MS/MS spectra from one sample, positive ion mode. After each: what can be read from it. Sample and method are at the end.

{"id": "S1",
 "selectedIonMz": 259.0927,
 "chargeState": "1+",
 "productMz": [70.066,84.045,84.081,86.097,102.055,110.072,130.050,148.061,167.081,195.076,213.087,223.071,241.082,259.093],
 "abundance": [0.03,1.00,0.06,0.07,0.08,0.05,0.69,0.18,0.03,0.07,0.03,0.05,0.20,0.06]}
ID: Composition C10H15N2O6+; not identified further. Observed at 0.9 min.
Assigned peaks: 84.045 C4H6NO+ (C6H9NO5 lost); 84.081 C5H10N+ (C5H5NO6 lost); 86.097 C5H12N+ (C5H3NO6 lost); 102.055 C4H8NO2+ (C6H7NO4 lost); 130.050 C5H8NO3+ (C5H7NO3 lost); 148.061 C5H10NO4+ (C5H5NO2 lost); 195.076 C9H11N2O3+ (CH2O2 + H2O lost); 223.071 C10H11N2O4+ (2 H2O lost); 241.082 C10H13N2O5+ (H2O lost); 259.093 C10H15N2O6+ precursor

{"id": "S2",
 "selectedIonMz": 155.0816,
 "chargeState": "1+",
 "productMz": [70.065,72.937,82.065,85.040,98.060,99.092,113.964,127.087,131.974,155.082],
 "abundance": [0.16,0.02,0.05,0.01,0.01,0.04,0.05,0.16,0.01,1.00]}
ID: Composition C7H11N2O2+; not identified further. May be an in-source fragment. Observed at 1.0 min.
Assigned peaks: 70.065 C4H8N+ (C3H3NO2 lost); 82.065 C5H8N+ (C2H3NO2 lost); 98.060 C5H8NO+ (C2H3NO lost); 99.092 C5H11N2+ (C2O2 lost); 127.087 C6H11N2O+ (CO lost); 155.082 C7H11N2O2+ precursor

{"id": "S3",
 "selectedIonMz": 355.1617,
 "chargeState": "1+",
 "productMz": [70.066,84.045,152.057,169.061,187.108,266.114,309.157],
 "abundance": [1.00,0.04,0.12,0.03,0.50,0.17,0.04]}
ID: Likely formula C15H22N4O6 ([M+H]+, ion C15H23N4O6+). Observed at 1.3 min.
Chance of each structure for C15H22N4O6 [M+H]+: CC(NC(=O)C1CCCN1C(=O)CNC(=O)C1CCC(=O)N1)C(=O)O (in silico): 0.21; not listed: 0.79
Assigned peaks: 70.066 C4H8N+; 84.045 C4H6NO+; 187.108 C8H15N2O3+ (C7H8N2O3 lost); 266.114 C12H16N3O4+ (C3H7NO2 lost); 309.157 C14H21N4O4+ (CH2O2 lost)

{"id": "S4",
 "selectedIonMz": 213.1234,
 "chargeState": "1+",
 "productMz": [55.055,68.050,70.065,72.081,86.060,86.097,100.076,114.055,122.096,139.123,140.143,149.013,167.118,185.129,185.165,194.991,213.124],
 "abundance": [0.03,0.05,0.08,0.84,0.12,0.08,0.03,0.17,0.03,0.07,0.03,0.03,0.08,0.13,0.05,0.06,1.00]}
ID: Composition C10H17N2O3+; not identified further. Observed at 1.5 min.
Assigned peaks: 68.050 C4H6N+ (C6H11NO3 lost); 70.065 C4H8N+ (C6H9NO3 lost); 72.081 C4H10N+ (C6H7NO3 lost); 86.060 C4H8NO+ (C6H9NO2 lost); 86.097 C5H12N+ (C5H5NO3 lost); 114.055 C5H8NO2+ (C5H9NO lost); 139.123 C8H15N2+ (C2H2O3 lost); 167.118 C9H15N2O+ (CH2O2 lost); 185.129 C9H17N2O2+ (CO lost); 213.124 C10H17N2O3+ precursor

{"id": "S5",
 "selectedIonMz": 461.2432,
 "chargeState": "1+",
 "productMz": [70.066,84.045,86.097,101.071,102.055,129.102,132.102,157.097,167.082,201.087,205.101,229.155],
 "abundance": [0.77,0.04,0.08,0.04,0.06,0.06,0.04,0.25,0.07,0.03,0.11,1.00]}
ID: Composition C20H37N4O6S+; not identified further. Likely class: Carboxylic acids and derivatives. Observed at 3.3 min.
Assigned peaks: 70.066 C4H8N+; 84.045 C4H6NO+; 86.097 C5H12N+; 102.055 C4H8NO2+; 129.102 C6H13N2O+; 157.097 C7H13N2O2+; 167.082 C8H11N2O2+; 229.155 C11H21N2O3+

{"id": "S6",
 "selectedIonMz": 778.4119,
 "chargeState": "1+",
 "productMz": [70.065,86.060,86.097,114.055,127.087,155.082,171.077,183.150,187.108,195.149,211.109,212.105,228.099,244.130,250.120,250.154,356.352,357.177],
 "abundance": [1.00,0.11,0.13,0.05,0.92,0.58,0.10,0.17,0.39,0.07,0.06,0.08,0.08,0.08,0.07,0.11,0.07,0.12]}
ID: Composition C35H56N9O11+; not identified further. Observed at 3.6 min.
Assigned peaks: 70.065 C4H8N+; 86.060 C4H8NO+; 86.097 C5H12N+; 114.055 C5H8NO2+; 127.087 C6H11N2O+; 155.082 C7H11N2O2+; 171.077 C7H11N2O3+; 183.150 C10H19N2O+; 187.108 C8H15N2O3+; 195.149 C11H19N2O+; 228.099 C10H10N7+; 244.130 C11H14N7+; 250.120 C12H16N3O3+; 250.154 C13H20N3O2+

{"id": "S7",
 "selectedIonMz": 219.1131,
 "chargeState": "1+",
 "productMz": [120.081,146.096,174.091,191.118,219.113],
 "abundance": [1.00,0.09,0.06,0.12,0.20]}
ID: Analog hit: Prolylyphenylalanine | O=C(O)C(Cc1ccccc1)N=C(O)C1CCCN1 | [M+H-H2O]+ | delta -26.0157 | -C2H2. That gives C12H15N2O2+. The formula is firmer than the structure. Observed at 3.9 min.
Assigned peaks: 120.081 C8H10N+ (C4H5NO2 lost); 146.096 C10H12N+ (C2H3NO2 lost); 191.118 C11H15N2O+ (CO lost); 219.113 C12H15N2O2+ precursor

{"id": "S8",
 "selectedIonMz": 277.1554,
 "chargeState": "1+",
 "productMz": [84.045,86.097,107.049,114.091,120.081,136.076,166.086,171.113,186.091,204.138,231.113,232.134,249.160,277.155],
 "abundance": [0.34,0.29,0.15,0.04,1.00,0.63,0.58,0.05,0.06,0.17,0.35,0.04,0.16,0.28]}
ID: Composition C15H21N2O3+; not identified further. Observed at 4.6 min.
Chance of each structure: Cyclo(Tyr-Leu), CC(C)CC1NC(=O)C(Cc2ccc(O)cc2)NC1=O as [M+H]+: 0.22; CCC(C)C1NC(=O)C(Cc2ccc(O)cc2)NC1=O as [M+H]+: 0.21; H-Leu-Tyr-OH, CC(C)CC(N)C(=O)NC(Cc1ccc(O)cc1)C(=O)O as [M+H-H2O]+: 0.03; not listed: 0.54
Assigned peaks: 84.045 C4H6NO+ (C11H15NO2 lost); 86.097 C5H12N+ (C10H9NO3 lost); 107.049 C7H7O+ (C8H14N2O2 lost); 114.091 C6H12NO+ (C9H9NO2 lost); 120.081 C8H10N+ (C7H11NO3 lost); 136.076 C8H10NO+ (C7H11NO2 lost); 166.086 C9H12NO2+ (C6H9NO lost); 171.113 C8H15N2O2+ (C7H6O lost); 186.091 C12H12NO+ (C3H9NO2 lost); 204.138 C13H18NO+ (C2H3NO2 lost); 231.113 C13H15N2O2+ (C2H6O lost); 232.134 C14H18NO2+ (CH3NO lost); 249.160 C14H21N2O2+ (CO lost); 277.155 C15H21N2O3+ precursor

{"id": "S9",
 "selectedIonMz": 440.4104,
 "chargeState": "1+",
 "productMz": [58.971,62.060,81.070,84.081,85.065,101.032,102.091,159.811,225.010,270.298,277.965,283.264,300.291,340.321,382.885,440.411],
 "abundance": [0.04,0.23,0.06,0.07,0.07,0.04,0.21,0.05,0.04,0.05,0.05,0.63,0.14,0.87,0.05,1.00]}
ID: Likely formula C27H53NO3 ([M+H]+, ion C27H54NO3+). Observed at 10.6 min.
Chance of each structure for C27H53NO3 [M+H]+: CCCCCCCCCCCCCCCC(=O)OCCN1C(C)(C)CC(O)CC1(C)C (in silico): 0.20; not listed: 0.80
Assigned peaks: 62.060 C2H8NO+; 81.070 C6H9+; 84.081 C5H10N+; 85.065 C5H9O+; 102.091 C5H12NO+; 283.264 C18H35O2+ (C9H19NO lost); 340.321 C21H42NO2+ (C6H12O lost); 440.411 C27H54NO3+ precursor

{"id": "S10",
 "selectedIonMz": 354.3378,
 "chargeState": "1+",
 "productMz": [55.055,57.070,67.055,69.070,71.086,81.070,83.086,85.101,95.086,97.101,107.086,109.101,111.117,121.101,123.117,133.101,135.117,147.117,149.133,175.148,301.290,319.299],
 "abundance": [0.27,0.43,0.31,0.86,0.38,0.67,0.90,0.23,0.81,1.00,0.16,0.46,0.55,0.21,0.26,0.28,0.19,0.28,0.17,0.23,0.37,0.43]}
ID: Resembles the [M+H]+ spectrum of FA 22:1 amide (m/z 338.3417); the precursor differs by +O. Likely C22H43NO2, observed as [M+H]+. Treat the relationship as a lead only. Observed at 12.0 min.
Assigned peaks: 55.055 C4H7+; 57.070 C4H9+; 67.055 C5H7+; 69.070 C5H9+; 71.086 C5H11+; 81.070 C6H9+; 83.086 C6H11+; 85.101 C6H13+; 95.086 C7H11+; 97.101 C7H13+; 107.086 C8H11+; 109.101 C8H13+; 111.117 C8H15+; 121.101 C9H13+; 123.117 C9H15+; 135.117 C10H15+; 149.133 C11H17+; 319.299 C22H39O+ (H2O + NH3 lost)

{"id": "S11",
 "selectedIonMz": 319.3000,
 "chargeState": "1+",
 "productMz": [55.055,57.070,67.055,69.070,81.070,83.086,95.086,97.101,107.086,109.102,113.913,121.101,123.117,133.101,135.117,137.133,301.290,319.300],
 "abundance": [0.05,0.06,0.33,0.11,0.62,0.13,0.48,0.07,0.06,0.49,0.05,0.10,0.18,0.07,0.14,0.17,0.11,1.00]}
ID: Composition C22H39O+; not identified further. Observed at 12.4 min.
Assigned peaks: 55.055 C4H7+; 57.070 C4H9+; 67.055 C5H7+; 69.070 C5H9+; 81.070 C6H9+; 83.086 C6H11+; 95.086 C7H11+; 97.101 C7H13+; 107.086 C8H11+; 109.102 C8H13+; 121.101 C9H13+ (C13H26O lost); 123.117 C9H15+ (C13H24O lost); 133.101 C10H13+ (C12H26O lost); 135.117 C10H15+ (C12H24O lost); 137.133 C10H17+ (C12H22O lost); 301.290 C22H37+ (H2O lost); 319.300 C22H39O+ precursor

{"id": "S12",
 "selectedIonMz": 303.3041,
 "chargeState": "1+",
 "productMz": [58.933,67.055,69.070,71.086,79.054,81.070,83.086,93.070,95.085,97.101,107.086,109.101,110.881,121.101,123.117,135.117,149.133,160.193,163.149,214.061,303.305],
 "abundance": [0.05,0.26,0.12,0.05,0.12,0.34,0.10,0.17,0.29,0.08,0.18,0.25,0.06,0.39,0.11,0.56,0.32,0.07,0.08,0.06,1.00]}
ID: Composition C22H39+; not identified further. May be an in-source fragment. Observed at 12.8 min.
Assigned peaks: 67.055 C5H7+; 69.070 C5H9+; 71.086 C5H11+; 79.054 C6H7+; 81.070 C6H9+; 83.086 C6H11+; 93.070 C7H9+; 95.085 C7H11+; 97.101 C7H13+; 107.086 C8H11+ (C14H28 lost); 109.101 C8H13+ (C14H26 lost); 121.101 C9H13+ (C13H26 lost); 123.117 C9H15+ (C13H24 lost); 135.117 C10H15+ (C12H24 lost); 149.133 C11H17+ (C11H22 lost); 163.149 C12H19+ (C10H20 lost); 303.305 C22H39+ precursor

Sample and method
Acquired on: Q Exactive
Preparation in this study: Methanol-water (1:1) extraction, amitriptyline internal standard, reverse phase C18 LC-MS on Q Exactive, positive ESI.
Sample: extract: methanol-water (1:1); setting: anaerobic; medium: diluted BHI; time: 6 h; run type: medium control; treatment: IQ; method: C18 reverse phase, positive ESI, Q Exactive
Dataset: Bacteroides thetaiotaomicron
